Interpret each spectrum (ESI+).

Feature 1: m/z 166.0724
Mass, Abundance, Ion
51.9677, 22, 
124.0506, 35, C5H6N3O+ loss of CH2N2
149.0461, 165, C6H5N4O+ loss of NH3
166.0724, 999, precursor
ID: Likely formula C6H7N5O ([M+H]+, ion C6H8N5O+). (p = 0.99). tR 1.6 min.
Ranked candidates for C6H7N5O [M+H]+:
  7-MeG, Cn1cnc2nc(N)nc(O)c21, p=32%
  9-Methylguanine, Cn1cnc2c(O)nc(N)nc21, p=9%
  2,6-diamino-3,5-dihydropyrrolo[3,2-d]pyrimidin-4-one, Nc1cc2nc(N)[nH]c(=O)c2[nH]1, p=8%
  something else, p=51%

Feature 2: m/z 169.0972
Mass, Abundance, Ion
59.0400, 29, 
70.0654, 700, C4H8N+ loss of C4H5NO2
72.0444, 59, C3H6NO+ loss of C5H7NO
98.0603, 334, C5H8NO+ loss of C3H5NO
169.0975, 999, precursor
ID: Likely formula C8H12N2O2 ([M+H]+, ion C8H13N2O2+). (p = 0.94). tR 4.9 min.

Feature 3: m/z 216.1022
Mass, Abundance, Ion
81.0335, 70, C5H5O+ loss of C8H9NO
91.0543, 89, C7H7+ loss of C6H7NO2
93.0701, 148, C7H9+ loss of C6H5NO2
96.0445, 259, C5H6NO+ loss of C8H8O
103.0543, 95, C8H7+ loss of C5H7NO2
121.0650, 999, C8H9O+ loss of C5H5NO
157.0260, 216, 
216.1020, 508, precursor
ID: Likely formula C13H13NO2 ([M+H]+, ion C13H14NO2+). (p = 0.79). tR 5.4 min.

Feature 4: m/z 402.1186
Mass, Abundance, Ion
64.9300, 32, 
119.0492, 50, C8H7O+
123.0440, 376, C7H7O2+
138.0546, 32, 
147.0444, 65, C9H7O2+
150.0548, 43, C8H8NO2+
165.0550, 41, C9H9O3+
176.0708, 297, C10H10NO2+
204.0654, 73, C11H10NO3+ loss of C9H10O5
250.0715, 999, C12H12NO5+ loss of C8H8O3
262.0701, 133, 
280.0816, 162, C13H14NO6+ loss of C7H6O2
355.1932, 35, 
402.1191, 996, precursor
ID: Likely formula C20H19NO8 ([M+H]+, ion C20H20NO8+). (p = 0.79). tR 7.8 min.
Ranked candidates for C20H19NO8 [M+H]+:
  O=C(O)C1CCC(=O)N1c1cc(O)cc2c1CC(O)C(c1ccc(O)c(O)c1)O2 (in silico), p=14%
  O=C(O)C1=CCC(c2c(O)cc(O)c3c2OC(c2ccc(O)c(O)c2)C(O)C3)N1 (in silico), p=3%
  something else, p=83%

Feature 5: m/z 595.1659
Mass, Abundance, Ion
57.0340, 27, 
71.0493, 182, C4H7O+
85.0286, 182, C4H5O2+
129.0546, 78, C6H9O3+
153.0186, 63, 
165.0182, 20, 
201.0547, 21, 
229.0500, 67, 
257.0447, 30, 
303.0502, 999, C15H11O7+
449.1086, 690, C21H21O11+ loss of C6H10O4
ID: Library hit: Quercetin-3,7-O-alpha-L-dirhamnopyranoside; C27H30O15; [M+H]+; CC1OC(Oc2cc(O)c3c(=O)c(OC4OC(C)C(O)C(O)C4O)c(-c4ccc(O)c(O)c4)oc3c2)C(O)C(O)C1O. A positional isomer or stereoisomer could give the same spectrum. Compound class: Flavonoids. tR 12.1 min.

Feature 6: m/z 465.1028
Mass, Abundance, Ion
55.0096, 31, 
57.0339, 44, 
71.0492, 154, C4H7O+
74.0399, 29, 
85.0284, 240, C4H5O2+
129.0543, 36, C6H9O3+
153.0181, 158, C7H5O4+
217.0497, 33, C12H9O4+
217.2779, 39, 
303.0499, 613, C15H11O7+ loss of C6H10O5
319.0452, 999, C15H11O8+ loss of C6H10O4
347.8776, 33, 
ID: Formula C21H20O12, ion [M+H]+. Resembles Myricitrin (CC1OC(Oc2c(-c3cc(O)c(O)c(O)c3)oc3cc(O)cc(O)c3c2=O)C(O)C(O)C1O) but not peak for peak; possibly an isomer. tR 12.4 min.

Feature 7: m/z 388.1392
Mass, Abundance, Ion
95.0491, 26, C6H7O+
139.0392, 191, C7H7O3+
149.0603, 24, C9H9O2+
166.0840, 17, 
166.1909, 20, 
177.0551, 301, C10H9O3+
178.8354, 17, 
201.0554, 21, C12H9O3+ loss of C8H13NO4
205.0499, 66, C11H9O4+ loss of C9H13NO3
250.1073, 135, C13H16NO4+ loss of C7H6O3
299.0928, 26, C17H15O5+ loss of C3H7NO2
344.1494, 35, C19H22NO5+ loss of CO2
388.1398, 999, precursor
ID: The ion is C20H22NO7+. (p = 0.99). tR 13.8 min.

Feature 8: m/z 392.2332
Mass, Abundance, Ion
69.0701, 187, C5H9+
156.0685, 49, 
157.0764, 39, 
168.0813, 44, C12H10N+
169.0762, 137, C11H9N2+
197.0697, 199, 
237.1030, 38, 
256.1078, 49, C14H14N3O2+ loss of C10H16
268.1082, 548, C15H14N3O2+ loss of C9H16
308.1395, 29, 
323.1620, 165, 
324.1709, 999, C19H22N3O2+ loss of C5H8
336.1710, 485, C20H22N3O2+ loss of C4H8
392.2333, 735, precursor
ID: Likely formula C24H29N3O2 ([M+H]+, ion C24H30N3O2+). (p = 0.95). tR 17.7 min.
Ranked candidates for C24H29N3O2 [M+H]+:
  isoechinulin A, C=CC(C)(C)c1[nH]c2ccc(CC=C(C)C)cc2c1C=C1NC(=O)C(C)NC1=O, p=20%
  Neoechinulin D, C=CC(C)(C)c1[nH]c2cc(CC=C(C)C)ccc2c1C=C1N=C(O)C(C)N=C1O, p=14%
  variecolorin G, C=CC(C)(C)c1[nH]c2c(CC=C(C)C)cccc2c1C=C1N=C(O)C(C)N=C1O, p=3%
  something else, p=63%

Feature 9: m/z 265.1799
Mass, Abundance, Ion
55.0546, 170, C4H7+
69.0700, 95, C5H9+ loss of C11H16O3
93.0699, 77, C7H9+ loss of C9H16O3
95.0856, 82, C7H11+ loss of C9H14O3
97.1013, 184, C7H13+ loss of C9H12O3
105.0702, 77, C8H9+ loss of C8H16O3
153.0911, 313, C9H13O2+ loss of C7H12O
199.1121, 85, C14H15O+ loss of C2H10O2
205.1587, 87, C14H21O+ loss of C2H4O2
219.1750, 501, C15H23O+ loss of CH2O2
223.1694, 999, C14H23O2+ loss of C2H2O
237.1844, 170, C15H25O2+ loss of CO
247.1693, 366, C16H23O2+ loss of H2O
265.1813, 432, precursor
ID: The ion is C16H25O3+. (p = 0.97). tR 18.1 min.

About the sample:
Species: Camellia sinensis
Instrument: Thermo Q-Exactive Focus
Material: dark tea leaves
Treatment: Liubao tea
Factory: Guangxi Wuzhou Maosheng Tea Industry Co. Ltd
Time: 3 years storage
Data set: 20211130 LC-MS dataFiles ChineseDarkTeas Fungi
